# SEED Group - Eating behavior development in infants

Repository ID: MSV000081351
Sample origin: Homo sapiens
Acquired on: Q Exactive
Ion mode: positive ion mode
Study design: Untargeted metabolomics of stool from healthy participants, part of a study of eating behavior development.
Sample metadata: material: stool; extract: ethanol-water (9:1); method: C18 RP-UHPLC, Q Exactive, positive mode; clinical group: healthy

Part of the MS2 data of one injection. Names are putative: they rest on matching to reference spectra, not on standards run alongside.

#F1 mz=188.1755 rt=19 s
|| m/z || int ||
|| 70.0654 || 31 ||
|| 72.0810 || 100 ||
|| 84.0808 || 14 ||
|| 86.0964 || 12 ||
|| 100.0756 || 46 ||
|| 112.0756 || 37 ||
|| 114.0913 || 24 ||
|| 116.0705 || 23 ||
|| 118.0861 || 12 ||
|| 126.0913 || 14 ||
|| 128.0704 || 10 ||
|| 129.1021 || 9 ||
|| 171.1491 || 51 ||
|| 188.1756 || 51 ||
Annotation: Likely formula C9H21N3O ([M+H]+, ion C9H22N3O+).
Chance of each structure for C9H21N3O [M+H]+: N1-Acetylspermidine, CC(=O)NCCCNCCCCN, p=0.09; N8-Acetylspermidine, CC(=O)NCCCCNCCCN, p=0.06; other, p=0.85
Fragment ions: m/z 70.0654 C4H8N+; m/z 72.0810 C4H10N+; m/z 84.0808 C5H10N+; m/z 86.0964 C5H12N+; m/z 100.0756 C5H10NO+; m/z 114.0913 C6H12NO+; m/z 129.1021 C6H13N2O+; m/z 171.1491 C9H19N2O+; m/z 188.1756 C9H22N3O+ precursor

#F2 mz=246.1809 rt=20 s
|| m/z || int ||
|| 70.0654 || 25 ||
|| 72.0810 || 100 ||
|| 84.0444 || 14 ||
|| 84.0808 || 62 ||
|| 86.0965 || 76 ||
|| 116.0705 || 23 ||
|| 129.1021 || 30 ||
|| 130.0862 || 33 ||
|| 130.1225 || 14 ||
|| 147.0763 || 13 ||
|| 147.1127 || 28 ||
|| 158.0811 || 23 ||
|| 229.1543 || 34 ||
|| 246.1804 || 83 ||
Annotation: Likely formula C11H23N3O3 ([M+H]+, ion C11H24N3O3+).
Chance of each structure for C11H23N3O3 [M+H]+: N8-succinylspermidine, NCCCNCCCCNC(=O)CCC(=O)O, p=0.45; other, p=0.55
Fragment ions: m/z 70.0654 C4H8N+; m/z 72.0810 C4H10N+; m/z 84.0444 C4H6NO+; m/z 84.0808 C5H10N+; m/z 86.0965 C5H12N+; m/z 116.0705 C5H10NO2+; m/z 129.1021 C6H13N2O+; m/z 130.0862 C6H12NO2+; m/z 130.1225 C7H16NO+; m/z 147.0763 C5H11N2O3+; m/z 147.1127 C6H15N2O2+; m/z 158.0811 C7H12NO3+; m/z 229.1543 C11H21N2O3+; m/z 246.1804 C11H24N3O3+ precursor

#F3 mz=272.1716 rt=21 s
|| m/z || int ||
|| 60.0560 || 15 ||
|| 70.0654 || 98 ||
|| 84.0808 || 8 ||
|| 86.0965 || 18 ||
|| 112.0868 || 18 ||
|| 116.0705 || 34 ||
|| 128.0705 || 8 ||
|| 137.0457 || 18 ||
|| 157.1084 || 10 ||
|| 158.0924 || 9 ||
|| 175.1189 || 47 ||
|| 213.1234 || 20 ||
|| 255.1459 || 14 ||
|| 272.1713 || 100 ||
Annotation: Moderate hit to Prolylarginine, N=C(N)NCCCC(NC(=O)C1CCCN1)C(=O)O; C11H21N5O3 as [M+H]+. The formula is firmer than the structure.
Fragment ions: m/z 70.0654 C4H8N+; m/z 84.0808 C5H10N+; m/z 112.0868 C5H10N3+; m/z 116.0705 C5H10NO2+; m/z 157.1084 C6H13N4O+; m/z 158.0924 C6H12N3O2+; m/z 175.1189 C6H15N4O2+; m/z 213.1234 C10H17N2O3+; m/z 255.1459 C11H19N4O3+; m/z 272.1713 C11H22N5O3+ precursor

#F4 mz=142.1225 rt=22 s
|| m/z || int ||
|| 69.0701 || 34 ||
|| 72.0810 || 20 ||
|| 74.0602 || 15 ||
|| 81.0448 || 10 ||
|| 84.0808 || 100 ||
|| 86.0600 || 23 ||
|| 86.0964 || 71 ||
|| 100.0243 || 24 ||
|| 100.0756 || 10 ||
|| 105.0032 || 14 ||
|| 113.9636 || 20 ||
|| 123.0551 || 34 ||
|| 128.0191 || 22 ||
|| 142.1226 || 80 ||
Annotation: Ion formula C8H16NO+; adduct and structure open.
Fragment ions: m/z 69.0701 C5H9+; m/z 72.0810 C4H10N+; m/z 74.0602 C3H8NO+; m/z 84.0808 C5H10N+; m/z 86.0600 C4H8NO+; m/z 86.0964 C5H12N+; m/z 100.0756 C5H10NO+; m/z 142.1226 C8H16NO+ precursor

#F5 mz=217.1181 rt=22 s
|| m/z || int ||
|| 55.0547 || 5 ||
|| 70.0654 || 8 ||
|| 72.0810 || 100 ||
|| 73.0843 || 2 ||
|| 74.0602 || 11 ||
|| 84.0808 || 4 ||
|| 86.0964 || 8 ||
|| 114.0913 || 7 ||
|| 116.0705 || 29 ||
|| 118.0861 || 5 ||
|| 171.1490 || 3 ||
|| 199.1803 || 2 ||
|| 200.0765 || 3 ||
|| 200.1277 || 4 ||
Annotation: Likely formula C9H16N2O4 ([M+H]+, ion C9H17N2O4+).
Chance of each structure for C9H16N2O4 [M+H]+: H-thr-pro-oh, CC(O)C(N)C(=O)N1CCCC1C(=O)O, p=0.30; other, p=0.70
Fragment ions: m/z 55.0547 C4H7+; m/z 70.0654 C4H8N+; m/z 72.0810 C4H10N+; m/z 74.0602 C3H8NO+; m/z 84.0808 C5H10N+; m/z 86.0964 C5H12N+; m/z 114.0913 C6H12NO+; m/z 116.0705 C5H10NO2+; m/z 118.0861 C5H12NO2+

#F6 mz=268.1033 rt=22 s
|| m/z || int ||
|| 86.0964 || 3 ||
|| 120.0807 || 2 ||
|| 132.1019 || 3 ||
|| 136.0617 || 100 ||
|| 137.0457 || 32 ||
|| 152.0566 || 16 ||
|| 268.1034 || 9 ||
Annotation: Adenosine, Nc1ncnc2c1ncn2C1OC(CO)C(O)C1O; C10H13N5O4, [M+H]+. No standard was run. Class: Purine nucleosides.
Chance of each structure for C10H13N5O4 [M+H]+: Adenosine, Nc1ncnc2c1ncn2C1OC(CO)C(O)C1O, p=0.91; other, p=0.09
Fragment ions: m/z 136.0617 C5H6N5+ protonated adenine; m/z 137.0457 C5H5N4O+; m/z 152.0566 C5H6N5O+; m/z 268.1034 C10H14N5O4+ precursor

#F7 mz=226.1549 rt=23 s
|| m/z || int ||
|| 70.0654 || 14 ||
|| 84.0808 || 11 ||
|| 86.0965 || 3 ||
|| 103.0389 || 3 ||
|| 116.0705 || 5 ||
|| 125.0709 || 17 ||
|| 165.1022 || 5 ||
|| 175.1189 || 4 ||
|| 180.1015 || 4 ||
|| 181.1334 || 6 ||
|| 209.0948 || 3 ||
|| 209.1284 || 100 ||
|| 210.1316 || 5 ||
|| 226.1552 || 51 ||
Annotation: Likely formula C11H19N3O2 ([M+H]+, ion C11H20N3O2+). Class: Carboxylic acids and derivatives.
Chance of each structure for C11H19N3O2 [M+H]+: NCCCCC1NC(=O)C2CCCN2C1=O, p=0.30; other, p=0.70
Fragment ions: m/z 70.0654 C4H8N+; m/z 84.0808 C5H10N+; m/z 116.0705 C5H10NO2+; m/z 125.0709 C6H9N2O+; m/z 165.1022 C9H13N2O+; m/z 181.1334 C10H17N2O+; m/z 209.1284 C11H17N2O2+; m/z 226.1552 C11H20N3O2+ precursor

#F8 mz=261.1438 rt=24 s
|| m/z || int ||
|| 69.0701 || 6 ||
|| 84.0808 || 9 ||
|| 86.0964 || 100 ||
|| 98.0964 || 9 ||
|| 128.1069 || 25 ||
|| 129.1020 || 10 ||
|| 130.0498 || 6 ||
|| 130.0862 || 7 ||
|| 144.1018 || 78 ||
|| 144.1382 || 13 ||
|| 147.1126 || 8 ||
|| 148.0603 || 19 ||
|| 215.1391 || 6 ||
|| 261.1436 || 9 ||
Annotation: Ion formula C11H21N2O5+; adduct and structure open.
Fragment ions: m/z 69.0701 C5H9+; m/z 84.0808 C5H10N+; m/z 86.0964 C5H12N+; m/z 98.0964 C6H12N+; m/z 128.1069 C7H14NO+; m/z 129.1020 C6H13N2O+; m/z 130.0498 C5H8NO3+; m/z 130.0862 C6H12NO2+; m/z 144.1018 C7H14NO2+; m/z 144.1382 C8H18NO+; m/z 147.1126 C6H15N2O2+; m/z 148.0603 C5H10NO4+; m/z 215.1391 C10H19N2O3+; m/z 261.1436 C11H21N2O5+ precursor

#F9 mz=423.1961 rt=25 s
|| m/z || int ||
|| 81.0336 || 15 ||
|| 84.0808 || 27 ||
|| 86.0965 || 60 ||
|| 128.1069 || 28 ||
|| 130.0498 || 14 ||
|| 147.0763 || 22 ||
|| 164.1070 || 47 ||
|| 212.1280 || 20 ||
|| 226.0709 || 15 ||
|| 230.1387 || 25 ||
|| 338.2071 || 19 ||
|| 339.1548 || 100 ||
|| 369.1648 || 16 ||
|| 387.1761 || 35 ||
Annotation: Likely formula C17H30N2O10 ([M+H]+, ion C17H31N2O10+). Class: Carboxylic acids and derivatives.
Chance of each structure for C17H30N2O10 [M+H]+: N-Fructosyl isoleucylglutamate, CCC(C)C(NCC1(O)OCC(O)C(O)C1O)C(=O)NC(CCC(=O)O)C(=O)O, p=0.14; CC(C)CC(NCC(=O)C(O)C(O)C(O)CO)C(=O)NC(CCC(=O)O)C(=O)O (in silico), p=0.10; other, p=0.76
Fragment ions: m/z 81.0336 C5H5O+; m/z 84.0808 C5H10N+; m/z 86.0965 C5H12N+; m/z 128.1069 C7H14NO+; m/z 130.0498 C5H8NO3+; m/z 147.0763 C5H11N2O3+; m/z 164.1070 C10H14NO+; m/z 212.1280 C11H18NO3+; m/z 226.0709 C10H12NO5+; m/z 230.1387 C11H20NO4+; m/z 339.1548 C16H23N2O6+; m/z 369.1648 C17H25N2O7+; m/z 387.1761 C17H27N2O8+

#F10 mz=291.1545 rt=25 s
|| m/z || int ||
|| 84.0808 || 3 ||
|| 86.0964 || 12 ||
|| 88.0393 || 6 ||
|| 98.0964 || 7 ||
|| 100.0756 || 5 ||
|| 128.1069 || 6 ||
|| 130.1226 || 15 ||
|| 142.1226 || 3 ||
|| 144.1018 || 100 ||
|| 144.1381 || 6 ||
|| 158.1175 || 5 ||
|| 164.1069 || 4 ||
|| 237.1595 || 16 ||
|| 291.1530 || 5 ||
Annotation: Likely formula C12H22N2O6 ([M+H]+, ion C12H23N2O6+).
Fragment ions: m/z 86.0964 C5H12N+; m/z 88.0393 C3H6NO2+; m/z 98.0964 C6H12N+; m/z 100.0756 C5H10NO+; m/z 128.1069 C7H14NO+; m/z 130.1226 C7H16NO+; m/z 144.1018 C7H14NO2+; m/z 144.1381 C8H18NO+; m/z 158.1175 C8H16NO2+; m/z 291.1530 C12H23N2O6+ precursor

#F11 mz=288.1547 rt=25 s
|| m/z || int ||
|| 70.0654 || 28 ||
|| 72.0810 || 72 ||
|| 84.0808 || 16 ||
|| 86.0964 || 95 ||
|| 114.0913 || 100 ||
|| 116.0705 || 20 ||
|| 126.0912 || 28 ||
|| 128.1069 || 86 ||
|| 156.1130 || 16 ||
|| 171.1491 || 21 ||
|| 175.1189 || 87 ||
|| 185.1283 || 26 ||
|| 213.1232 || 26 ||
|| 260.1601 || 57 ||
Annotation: Ion formula C12H22N3O5+; adduct and structure open.
Fragment ions: m/z 70.0654 C4H8N+; m/z 72.0810 C4H10N+; m/z 84.0808 C5H10N+; m/z 86.0964 C5H12N+; m/z 114.0913 C6H12NO+; m/z 116.0705 C5H10NO2+; m/z 126.0912 C7H12NO+; m/z 128.1069 C7H14NO+; m/z 156.1130 C7H14N3O+; m/z 171.1491 C9H19N2O+; m/z 185.1283 C9H17N2O2+; m/z 213.1232 C10H17N2O3+; m/z 260.1601 C11H22N3O4+

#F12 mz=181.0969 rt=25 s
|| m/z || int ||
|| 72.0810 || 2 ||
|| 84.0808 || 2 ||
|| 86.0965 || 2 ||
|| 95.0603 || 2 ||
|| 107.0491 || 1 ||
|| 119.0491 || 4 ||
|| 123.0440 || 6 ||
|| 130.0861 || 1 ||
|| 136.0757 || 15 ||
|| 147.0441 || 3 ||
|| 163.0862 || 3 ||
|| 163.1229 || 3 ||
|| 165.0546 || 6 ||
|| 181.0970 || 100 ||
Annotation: Ion formula C9H13N2O2+; adduct and structure open.
Fragment ions: m/z 72.0810 C4H10N+; m/z 84.0808 C5H10N+; m/z 95.0603 C5H7N2+; m/z 107.0491 C7H7O+; m/z 119.0491 C8H7O+; m/z 123.0440 C7H7O2+; m/z 136.0757 C8H10NO+; m/z 163.0862 C9H11N2O+; m/z 181.0970 C9H13N2O2+ precursor

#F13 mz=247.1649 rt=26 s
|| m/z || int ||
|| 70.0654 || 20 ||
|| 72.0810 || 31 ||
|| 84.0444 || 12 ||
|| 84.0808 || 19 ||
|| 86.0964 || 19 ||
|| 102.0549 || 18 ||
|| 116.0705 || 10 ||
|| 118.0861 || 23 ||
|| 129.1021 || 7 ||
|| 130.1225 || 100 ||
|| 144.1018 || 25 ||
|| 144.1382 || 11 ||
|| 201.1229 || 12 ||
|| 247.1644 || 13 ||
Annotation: Ion formula C11H23N2O4+; adduct and structure open. Class: Carboxylic acids and derivatives.
Fragment ions: m/z 70.0654 C4H8N+; m/z 72.0810 C4H10N+; m/z 84.0444 C4H6NO+; m/z 84.0808 C5H10N+; m/z 86.0964 C5H12N+; m/z 102.0549 C4H8NO2+; m/z 116.0705 C5H10NO2+; m/z 118.0861 C5H12NO2+; m/z 129.1021 C6H13N2O+; m/z 130.1225 C7H16NO+; m/z 144.1018 C7H14NO2+; m/z 144.1382 C8H18NO+; m/z 201.1229 C9H17N2O3+; m/z 247.1644 C11H23N2O4+ precursor

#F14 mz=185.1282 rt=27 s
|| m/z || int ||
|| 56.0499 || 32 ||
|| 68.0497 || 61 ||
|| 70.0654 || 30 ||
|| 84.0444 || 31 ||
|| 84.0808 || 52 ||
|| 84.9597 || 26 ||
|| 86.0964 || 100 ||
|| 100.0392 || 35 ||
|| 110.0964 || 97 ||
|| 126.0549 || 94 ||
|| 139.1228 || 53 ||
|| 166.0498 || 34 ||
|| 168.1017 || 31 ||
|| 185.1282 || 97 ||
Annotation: Ion formula C9H17N2O2+; adduct and structure open.
Fragment ions: m/z 56.0499 C3H6N+; m/z 68.0497 C4H6N+; m/z 70.0654 C4H8N+; m/z 84.0444 C4H6NO+; m/z 84.0808 C5H10N+; m/z 86.0964 C5H12N+; m/z 100.0392 C4H6NO2+; m/z 110.0964 C7H12N+; m/z 126.0549 C6H8NO2+; m/z 139.1228 C8H15N2+; m/z 168.1017 C9H14NO2+; m/z 185.1282 C9H17N2O2+ precursor

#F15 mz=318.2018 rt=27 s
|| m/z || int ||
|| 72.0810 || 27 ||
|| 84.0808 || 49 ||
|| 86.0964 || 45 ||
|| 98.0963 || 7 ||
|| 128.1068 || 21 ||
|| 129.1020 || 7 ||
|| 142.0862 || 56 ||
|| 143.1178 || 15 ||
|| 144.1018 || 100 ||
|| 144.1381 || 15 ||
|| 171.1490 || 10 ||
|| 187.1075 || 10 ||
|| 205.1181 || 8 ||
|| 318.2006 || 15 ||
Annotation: Likely formula C14H27N3O5 ([M+H]+, ion C14H28N3O5+).
Fragment ions: m/z 72.0810 C4H10N+; m/z 84.0808 C5H10N+; m/z 86.0964 C5H12N+; m/z 98.0963 C6H12N+; m/z 128.1068 C7H14NO+; m/z 129.1020 C6H13N2O+; m/z 142.0862 C7H12NO2+; m/z 143.1178 C7H15N2O+; m/z 144.1018 C7H14NO2+; m/z 144.1381 C8H18NO+; m/z 171.1490 C9H19N2O+; m/z 187.1075 C8H15N2O3+; m/z 205.1181 C8H17N2O4+; m/z 318.2006 C14H28N3O5+ precursor

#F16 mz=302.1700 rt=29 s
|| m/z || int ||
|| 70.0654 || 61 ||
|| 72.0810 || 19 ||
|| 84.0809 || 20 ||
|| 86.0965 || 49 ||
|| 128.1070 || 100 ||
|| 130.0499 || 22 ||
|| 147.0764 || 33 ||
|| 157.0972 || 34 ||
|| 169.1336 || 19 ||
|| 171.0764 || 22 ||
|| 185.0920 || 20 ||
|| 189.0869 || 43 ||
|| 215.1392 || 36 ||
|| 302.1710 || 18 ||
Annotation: Likely formula C13H23N3O5 ([M+H]+, ion C13H24N3O5+).
Fragment ions: m/z 70.0654 C4H8N+; m/z 72.0810 C4H10N+; m/z 84.0809 C5H10N+; m/z 86.0965 C5H12N+; m/z 128.1070 C7H14NO+; m/z 130.0499 C5H8NO3+; m/z 147.0764 C5H11N2O3+; m/z 157.0972 C7H13N2O2+; m/z 169.1336 C9H17N2O+; m/z 171.0764 C7H11N2O3+; m/z 185.0920 C8H13N2O3+; m/z 189.0869 C7H13N2O4+; m/z 215.1392 C10H19N2O3+; m/z 302.1710 C13H24N3O5+ precursor

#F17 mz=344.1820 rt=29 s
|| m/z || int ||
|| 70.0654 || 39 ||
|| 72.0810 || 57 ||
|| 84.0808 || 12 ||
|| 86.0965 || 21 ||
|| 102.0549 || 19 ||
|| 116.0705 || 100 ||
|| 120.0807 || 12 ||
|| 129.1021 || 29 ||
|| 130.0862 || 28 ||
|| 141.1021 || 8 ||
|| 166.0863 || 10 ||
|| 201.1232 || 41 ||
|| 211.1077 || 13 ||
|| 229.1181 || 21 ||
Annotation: Likely formula C15H25N3O6 ([M+H]+, ion C15H26N3O6+).
Chance of each structure for C15H25N3O6 [M+H]+: Val-Glu-Pro, CC(C)C(N)C(=O)NC(CCC(=O)O)C(=O)N1CCCC1C(=O)O, p=0.38; Glu-Val-Pro, CC(C)C(NC(=O)C(N)CCC(=O)O)C(=O)N1CCCC1C(=O)O, p=0.11; other, p=0.51
Fragment ions: m/z 70.0654 C4H8N+; m/z 72.0810 C4H10N+; m/z 84.0808 C5H10N+; m/z 86.0965 C5H12N+; m/z 102.0549 C4H8NO2+; m/z 116.0705 C5H10NO2+; m/z 120.0807 C8H10N+; m/z 129.1021 C6H13N2O+; m/z 130.0862 C6H12NO2+; m/z 141.1021 C7H13N2O+; m/z 166.0863 C9H12NO2+; m/z 201.1232 C9H17N2O3+; m/z 211.1077 C10H15N2O3+; m/z 229.1181 C10H17N2O4+

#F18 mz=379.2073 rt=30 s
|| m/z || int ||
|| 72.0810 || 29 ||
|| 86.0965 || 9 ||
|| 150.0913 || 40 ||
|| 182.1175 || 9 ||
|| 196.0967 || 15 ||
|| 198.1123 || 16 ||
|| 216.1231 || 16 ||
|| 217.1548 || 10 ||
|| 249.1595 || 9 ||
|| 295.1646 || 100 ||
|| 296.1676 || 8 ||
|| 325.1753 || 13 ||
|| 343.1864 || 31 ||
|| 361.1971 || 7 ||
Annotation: Likely formula C16H30N2O8 ([M+H]+, ion C16H31N2O8+). Class: Carboxylic acids and derivatives.
Chance of each structure for C16H30N2O8 [M+H]+: CC(C)C(NC(=O)C(NCC(=O)C(O)C(O)C(O)CO)C(C)C)C(=O)O (in silico), p=0.12; CC(C)C(NC(=O)C(NCC1(O)OC(CO)C(O)C1O)C(C)C)C(=O)O (in silico), p=0.04; other, p=0.84
Fragment ions: m/z 72.0810 C4H10N+; m/z 86.0965 C5H12N+; m/z 150.0913 C9H12NO+; m/z 182.1175 C10H16NO2+; m/z 196.0967 C10H14NO3+; m/z 198.1123 C10H16NO3+; m/z 216.1231 C10H18NO4+; m/z 217.1548 C10H21N2O3+; m/z 249.1595 C14H21N2O2+; m/z 295.1646 C15H23N2O4+; m/z 325.1753 C16H25N2O5+; m/z 343.1864 C16H27N2O6+; m/z 361.1971 C16H29N2O7+

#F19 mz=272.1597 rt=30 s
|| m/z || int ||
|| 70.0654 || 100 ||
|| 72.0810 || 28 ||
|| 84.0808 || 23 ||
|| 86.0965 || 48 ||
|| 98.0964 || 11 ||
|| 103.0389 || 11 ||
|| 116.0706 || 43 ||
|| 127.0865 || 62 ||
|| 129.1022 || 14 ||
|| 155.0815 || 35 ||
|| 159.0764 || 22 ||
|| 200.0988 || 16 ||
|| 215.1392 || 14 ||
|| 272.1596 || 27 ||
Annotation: Likely formula C12H21N3O4 ([M+H]+, ion C12H22N3O4+).
Fragment ions: m/z 70.0654 C4H8N+; m/z 72.0810 C4H10N+; m/z 84.0808 C5H10N+; m/z 86.0965 C5H12N+; m/z 98.0964 C6H12N+; m/z 103.0389 C4H7O3+; m/z 116.0706 C5H10NO2+; m/z 127.0865 C6H11N2O+; m/z 129.1022 C6H13N2O+; m/z 155.0815 C7H11N2O2+; m/z 159.0764 C6H11N2O3+; m/z 215.1392 C10H19N2O3+; m/z 272.1596 C12H22N3O4+ precursor

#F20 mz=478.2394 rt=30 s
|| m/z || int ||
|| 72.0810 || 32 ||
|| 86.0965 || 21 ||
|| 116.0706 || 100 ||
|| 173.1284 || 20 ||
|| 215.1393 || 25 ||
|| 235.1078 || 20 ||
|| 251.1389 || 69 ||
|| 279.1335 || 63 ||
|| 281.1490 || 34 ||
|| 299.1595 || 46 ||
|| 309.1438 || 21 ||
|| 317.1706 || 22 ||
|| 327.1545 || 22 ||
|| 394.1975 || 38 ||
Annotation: Likely formula C20H35N3O10 ([M+H]+, ion C20H36N3O10+).
Chance of each structure for C20H35N3O10 [M+H]+: CC(C)C(NC(=O)C(NCC(=O)C(O)C(O)C(O)CO)C(C)O)C(=O)N1CCCC1C(=O)O (in silico), p=0.09; CC(C)C(NCC(=O)C(O)C(O)C(O)CO)C(=O)NC(C(=O)N1CCCC1C(=O)O)C(C)O (in silico), p=0.03; other, p=0.88
Fragment ions: m/z 72.0810 C4H10N+; m/z 86.0965 C5H12N+; m/z 116.0706 C5H10NO2+; m/z 173.1284 C8H17N2O2+; m/z 215.1393 C10H19N2O3+; m/z 235.1078 C12H15N2O3+; m/z 251.1389 C13H19N2O3+; m/z 281.1490 C14H21N2O4+; m/z 299.1595 C14H23N2O5+; m/z 317.1706 C14H25N2O6+; m/z 327.1545 C15H23N2O6+; m/z 394.1975 C19H28N3O6+

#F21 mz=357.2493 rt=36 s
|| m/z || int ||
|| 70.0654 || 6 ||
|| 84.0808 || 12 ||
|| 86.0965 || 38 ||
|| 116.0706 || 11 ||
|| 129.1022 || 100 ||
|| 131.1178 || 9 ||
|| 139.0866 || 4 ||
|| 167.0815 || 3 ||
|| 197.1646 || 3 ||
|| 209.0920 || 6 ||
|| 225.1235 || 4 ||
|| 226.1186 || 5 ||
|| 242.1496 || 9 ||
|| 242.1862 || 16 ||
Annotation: Likely formula C17H32N4O4 ([M+H]+, ion C17H33N4O4+).
Fragment ions: m/z 70.0654 C4H8N+; m/z 84.0808 C5H10N+; m/z 86.0965 C5H12N+; m/z 116.0706 C5H10NO2+; m/z 129.1022 C6H13N2O+; m/z 131.1178 C6H15N2O+; m/z 226.1186 C10H16N3O3+; m/z 242.1496 C11H20N3O3+; m/z 242.1862 C12H24N3O2+

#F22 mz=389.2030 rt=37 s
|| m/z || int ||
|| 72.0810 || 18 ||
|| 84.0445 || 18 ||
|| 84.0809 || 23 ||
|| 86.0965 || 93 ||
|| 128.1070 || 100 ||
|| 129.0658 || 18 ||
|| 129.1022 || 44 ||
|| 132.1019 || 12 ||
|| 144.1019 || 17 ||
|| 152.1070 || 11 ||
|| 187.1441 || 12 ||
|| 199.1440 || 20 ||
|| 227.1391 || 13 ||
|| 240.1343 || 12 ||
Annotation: Likely formula C16H28N4O7 ([M+H]+, ion C16H29N4O7+).
Fragment ions: m/z 72.0810 C4H10N+; m/z 84.0445 C4H6NO+; m/z 84.0809 C5H10N+; m/z 86.0965 C5H12N+; m/z 128.1070 C7H14NO+; m/z 129.0658 C5H9N2O2+; m/z 129.1022 C6H13N2O+; m/z 132.1019 C6H14NO2+; m/z 144.1019 C7H14NO2+; m/z 152.1070 C9H14NO+; m/z 187.1441 C9H19N2O2+; m/z 199.1440 C10H19N2O2+; m/z 227.1391 C11H19N2O3+; m/z 240.1343 C11H18N3O3+

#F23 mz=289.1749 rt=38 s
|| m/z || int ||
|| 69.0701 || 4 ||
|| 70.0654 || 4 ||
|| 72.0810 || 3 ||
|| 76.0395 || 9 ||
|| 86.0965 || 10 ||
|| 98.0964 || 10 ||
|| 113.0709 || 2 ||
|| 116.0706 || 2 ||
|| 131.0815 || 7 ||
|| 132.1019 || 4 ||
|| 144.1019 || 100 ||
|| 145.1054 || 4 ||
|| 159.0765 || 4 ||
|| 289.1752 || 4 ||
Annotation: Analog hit: Leucylvaline | CC(C)CC(N)C(=O)NC(C(=O)O)C(C)C | [M+H]+ | delta +58.0055 | +C2H2O2. Ion C13H25N2O5+, neutral C13H24N2O5. The formula is firmer than the structure.
Fragment ions: m/z 69.0701 C5H9+; m/z 70.0654 C4H8N+; m/z 72.0810 C4H10N+; m/z 86.0965 C5H12N+; m/z 116.0706 C5H10NO2+; m/z 132.1019 C6H14NO2+; m/z 144.1019 C7H14NO2+; m/z 289.1752 C13H25N2O5+ precursor

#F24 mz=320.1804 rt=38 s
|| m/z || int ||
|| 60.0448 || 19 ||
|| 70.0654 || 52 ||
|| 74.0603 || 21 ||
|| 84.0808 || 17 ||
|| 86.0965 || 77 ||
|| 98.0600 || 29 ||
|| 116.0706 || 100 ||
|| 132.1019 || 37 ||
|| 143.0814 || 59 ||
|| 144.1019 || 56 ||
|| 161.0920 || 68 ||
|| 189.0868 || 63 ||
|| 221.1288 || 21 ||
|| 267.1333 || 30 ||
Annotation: Likely formula C13H25N3O6 ([M+H]+, ion C13H26N3O6+).
Chance of each structure for C13H25N3O6 [M+H]+: Ser-Thr-Ile, CCC(C)C(NC(=O)C(NC(=O)C(N)CO)C(C)O)C(=O)O, p=0.11; Ser-Thr-Leu, CC(C)CC(NC(=O)C(NC(=O)C(N)CO)C(C)O)C(=O)O, p=0.09; other, p=0.80
Fragment ions: m/z 60.0448 C2H6NO+; m/z 70.0654 C4H8N+; m/z 74.0603 C3H8NO+; m/z 84.0808 C5H10N+; m/z 86.0965 C5H12N+; m/z 98.0600 C5H8NO+; m/z 116.0706 C5H10NO2+; m/z 132.1019 C6H14NO2+; m/z 143.0814 C6H11N2O2+; m/z 144.1019 C7H14NO2+; m/z 161.0920 C6H13N2O3+; m/z 189.0868 C7H13N2O4+; m/z 221.1288 C12H17N2O2+; m/z 267.1333 C13H19N2O4+

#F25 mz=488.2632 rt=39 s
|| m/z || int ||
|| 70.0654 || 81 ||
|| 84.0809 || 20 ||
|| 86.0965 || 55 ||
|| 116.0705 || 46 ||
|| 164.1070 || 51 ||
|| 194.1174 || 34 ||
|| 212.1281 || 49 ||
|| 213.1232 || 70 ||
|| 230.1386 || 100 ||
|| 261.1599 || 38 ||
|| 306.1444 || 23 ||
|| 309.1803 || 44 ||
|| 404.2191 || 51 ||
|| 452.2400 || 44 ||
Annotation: Likely formula C22H37N3O9 ([M+H]+, ion C22H38N3O9+).
Chance of each structure for C22H37N3O9 [M+H]+: CC(C)CC(NCC(=O)C(O)C(O)C(O)CO)C(=O)N1CCCC1C(=O)N1CCCC1C(=O)O (in silico), p=0.12; CCC(C)C(NCC(=O)C(O)C(O)C(O)CO)C(=O)N1CCCC1C(=O)N1CCCC1C(=O)O (in silico), p=0.04; other, p=0.84
Fragment ions: m/z 70.0654 C4H8N+; m/z 84.0809 C5H10N+; m/z 86.0965 C5H12N+; m/z 116.0705 C5H10NO2+; m/z 164.1070 C10H14NO+; m/z 194.1174 C11H16NO2+; m/z 212.1281 C11H18NO3+; m/z 213.1232 C10H17N2O3+; m/z 230.1386 C11H20NO4+; m/z 261.1599 C15H21N2O2+; m/z 306.1444 C17H22O5+•; m/z 309.1803 C16H25N2O4+; m/z 404.2191 C21H30N3O5+; m/z 452.2400 C22H34N3O7+

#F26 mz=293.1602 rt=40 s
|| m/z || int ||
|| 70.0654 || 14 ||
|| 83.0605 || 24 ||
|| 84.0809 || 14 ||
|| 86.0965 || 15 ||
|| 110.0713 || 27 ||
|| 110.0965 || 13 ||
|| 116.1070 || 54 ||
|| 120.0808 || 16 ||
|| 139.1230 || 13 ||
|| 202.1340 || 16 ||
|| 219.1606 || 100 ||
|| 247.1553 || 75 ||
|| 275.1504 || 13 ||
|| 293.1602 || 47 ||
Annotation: Likely formula C14H20N4O3 ([M+H]+, ion C14H21N4O3+).
Fragment ions: m/z 70.0654 C4H8N+; m/z 83.0605 C4H7N2+; m/z 84.0809 C5H10N+; m/z 86.0965 C5H12N+; m/z 110.0713 C5H8N3+; m/z 110.0965 C7H12N+; m/z 116.1070 C6H14NO+; m/z 120.0808 C8H10N+; m/z 139.1230 C8H15N2+; m/z 202.1340 C12H16N3+; m/z 219.1606 C12H19N4+; m/z 247.1553 C13H19N4O+; m/z 275.1504 C14H19N4O2+; m/z 293.1602 C14H21N4O3+ precursor

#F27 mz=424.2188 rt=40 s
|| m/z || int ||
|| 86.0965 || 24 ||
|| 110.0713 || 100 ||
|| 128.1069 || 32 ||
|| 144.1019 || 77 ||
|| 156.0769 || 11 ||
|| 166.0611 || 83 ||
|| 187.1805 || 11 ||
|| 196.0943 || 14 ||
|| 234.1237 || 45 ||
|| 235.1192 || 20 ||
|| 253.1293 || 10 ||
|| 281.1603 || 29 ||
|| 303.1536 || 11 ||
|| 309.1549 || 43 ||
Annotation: Likely formula C19H29N5O6 ([M+H]+, ion C19H30N5O6+).
Fragment ions: m/z 86.0965 C5H12N+; m/z 110.0713 C5H8N3+; m/z 128.1069 C7H14NO+; m/z 144.1019 C7H14NO2+; m/z 156.0769 C6H10N3O2+; m/z 166.0611 C7H8N3O2+; m/z 187.1805 C10H23N2O+; m/z 234.1237 C12H16N3O2+; m/z 235.1192 C11H15N4O2+; m/z 253.1293 C11H17N4O3+; m/z 281.1603 C13H21N4O3+; m/z 309.1549 C14H21N4O4+

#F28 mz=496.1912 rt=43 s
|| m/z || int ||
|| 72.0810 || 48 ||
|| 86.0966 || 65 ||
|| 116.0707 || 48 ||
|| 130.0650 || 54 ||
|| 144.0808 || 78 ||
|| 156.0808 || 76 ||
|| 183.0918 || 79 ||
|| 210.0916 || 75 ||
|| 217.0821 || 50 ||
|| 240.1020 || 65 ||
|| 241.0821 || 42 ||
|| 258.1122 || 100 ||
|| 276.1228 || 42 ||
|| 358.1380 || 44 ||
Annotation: Likely formula C22H29N3O10 ([M+H]+, ion C22H30N3O10+). Class: Carboxylic acids and derivatives.
Fragment ions: m/z 72.0810 C4H10N+; m/z 86.0966 C5H12N+; m/z 116.0707 C5H10NO2+; m/z 130.0650 C9H8N+; m/z 144.0808 C10H10N+; m/z 156.0808 C11H10N+; m/z 183.0918 C12H11N2+; m/z 210.0916 C14H12NO+; m/z 217.0821 C8H13N2O5+; m/z 240.1020 C15H14NO2+; m/z 241.0821 C10H13N2O5+; m/z 258.1122 C15H16NO3+; m/z 276.1228 C15H18NO4+; m/z 358.1380 C18H20N3O5+

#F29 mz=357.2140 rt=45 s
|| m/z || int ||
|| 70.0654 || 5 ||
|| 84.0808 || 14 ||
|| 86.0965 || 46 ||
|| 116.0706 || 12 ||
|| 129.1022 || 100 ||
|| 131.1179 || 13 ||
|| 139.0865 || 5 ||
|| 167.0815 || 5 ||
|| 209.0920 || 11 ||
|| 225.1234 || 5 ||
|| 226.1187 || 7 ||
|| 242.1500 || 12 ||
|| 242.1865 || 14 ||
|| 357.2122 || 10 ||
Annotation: Likely formula C16H28N4O5 ([M+H]+, ion C16H29N4O5+).
Fragment ions: m/z 70.0654 C4H8N+; m/z 84.0808 C5H10N+; m/z 86.0965 C5H12N+; m/z 116.0706 C5H10NO2+; m/z 129.1022 C6H13N2O+; m/z 131.1179 C6H15N2O+; m/z 139.0865 C7H11N2O+; m/z 167.0815 C8H11N2O2+; m/z 209.0920 C10H13N2O3+; m/z 225.1234 C11H17N2O3+; m/z 226.1187 C10H16N3O3+; m/z 242.1500 C11H20N3O3+; m/z 242.1865 C12H24N3O2+; m/z 357.2122 C16H29N4O5+ precursor

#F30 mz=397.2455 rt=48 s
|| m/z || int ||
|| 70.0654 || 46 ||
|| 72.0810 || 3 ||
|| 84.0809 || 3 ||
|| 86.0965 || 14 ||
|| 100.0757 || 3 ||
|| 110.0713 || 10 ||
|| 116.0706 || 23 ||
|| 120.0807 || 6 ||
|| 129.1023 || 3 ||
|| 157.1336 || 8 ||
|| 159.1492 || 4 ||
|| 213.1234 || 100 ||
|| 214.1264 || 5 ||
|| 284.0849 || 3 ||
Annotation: Likely formula C19H32N4O5 ([M+H]+, ion C19H33N4O5+).
Chance of each structure for C19H32N4O5 [M+H]+: CC(C)CC(NC(=O)C(C)N)C(=O)N1CCCC1C(=O)N1CCCC1C(=O)O (in silico), p=0.09; CCC(C)C(NC(=O)C(C)N)C(=O)N1CCCC1C(=O)N1CCCC1C(=O)O (in silico), p=0.07; CC(C)CC(N)C(=O)NC(C)C(=O)N1CCCC1C(=O)N1CCCC1C(=O)O (in silico), p=0.03; other, p=0.81
Fragment ions: m/z 70.0654 C4H8N+; m/z 86.0965 C5H12N+; m/z 110.0713 C5H8N3+; m/z 116.0706 C5H10NO2+; m/z 120.0807 C8H10N+; m/z 157.1336 C8H17N2O+; m/z 159.1492 C8H19N2O+; m/z 213.1234 C10H17N2O3+

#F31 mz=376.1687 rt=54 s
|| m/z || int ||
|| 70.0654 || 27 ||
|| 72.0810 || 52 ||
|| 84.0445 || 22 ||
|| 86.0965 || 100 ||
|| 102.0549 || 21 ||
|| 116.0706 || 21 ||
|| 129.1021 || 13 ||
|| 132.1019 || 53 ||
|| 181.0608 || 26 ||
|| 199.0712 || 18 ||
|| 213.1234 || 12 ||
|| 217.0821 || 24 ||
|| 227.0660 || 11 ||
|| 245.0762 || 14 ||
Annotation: Likely formula C15H25N3O8 ([M+H]+, ion C15H26N3O8+). Class: Polypeptides.
Chance of each structure for C15H25N3O8 [M+H]+: Glu-Asp-Ile, CCC(C)C(NC(=O)C(CC(=O)O)NC(=O)C(N)CCC(=O)O)C(=O)O, p=0.06; Glu-Asp-Leu, CC(C)CC(NC(=O)C(CC(=O)O)NC(=O)C(N)CCC(=O)O)C(=O)O, p=0.04; other, p=0.90
Fragment ions: m/z 70.0654 C4H8N+; m/z 72.0810 C4H10N+; m/z 84.0445 C4H6NO+; m/z 86.0965 C5H12N+; m/z 102.0549 C4H8NO2+; m/z 116.0706 C5H10NO2+; m/z 129.1021 C6H13N2O+; m/z 132.1019 C6H14NO2+; m/z 181.0608 C8H9N2O3+; m/z 199.0712 C8H11N2O4+; m/z 213.1234 C10H17N2O3+; m/z 217.0821 C8H13N2O5+; m/z 227.0660 C9H11N2O5+; m/z 245.0762 C9H13N2O6+

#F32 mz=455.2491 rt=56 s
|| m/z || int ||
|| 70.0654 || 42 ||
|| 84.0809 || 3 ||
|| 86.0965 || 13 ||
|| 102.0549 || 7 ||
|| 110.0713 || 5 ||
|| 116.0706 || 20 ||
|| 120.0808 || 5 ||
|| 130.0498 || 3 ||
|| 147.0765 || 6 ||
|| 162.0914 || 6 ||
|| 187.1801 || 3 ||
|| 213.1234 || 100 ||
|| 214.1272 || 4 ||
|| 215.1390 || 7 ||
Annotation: Ion formula C21H35N4O7+; adduct and structure open.
Fragment ions: m/z 70.0654 C4H8N+; m/z 86.0965 C5H12N+; m/z 102.0549 C4H8NO2+; m/z 110.0713 C5H8N3+; m/z 116.0706 C5H10NO2+; m/z 120.0808 C8H10N+; m/z 147.0765 C5H11N2O3+; m/z 162.0914 C10H12NO+; m/z 213.1234 C10H17N2O3+; m/z 215.1390 C10H19N2O3+

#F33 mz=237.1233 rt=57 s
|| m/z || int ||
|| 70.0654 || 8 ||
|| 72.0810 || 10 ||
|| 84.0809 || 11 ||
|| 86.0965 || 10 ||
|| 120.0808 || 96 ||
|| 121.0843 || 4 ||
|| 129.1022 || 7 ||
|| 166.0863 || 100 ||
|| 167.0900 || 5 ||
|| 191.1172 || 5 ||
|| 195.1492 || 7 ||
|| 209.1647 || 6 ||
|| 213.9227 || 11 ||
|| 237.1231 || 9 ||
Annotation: Ion formula C12H17N2O3+; adduct and structure open.
Fragment ions: m/z 70.0654 C4H8N+; m/z 72.0810 C4H10N+; m/z 84.0809 C5H10N+; m/z 86.0965 C5H12N+; m/z 120.0808 C8H10N+; m/z 129.1022 C6H13N2O+; m/z 166.0863 C9H12NO2+; m/z 191.1172 C11H15N2O+; m/z 237.1231 C12H17N2O3+ precursor
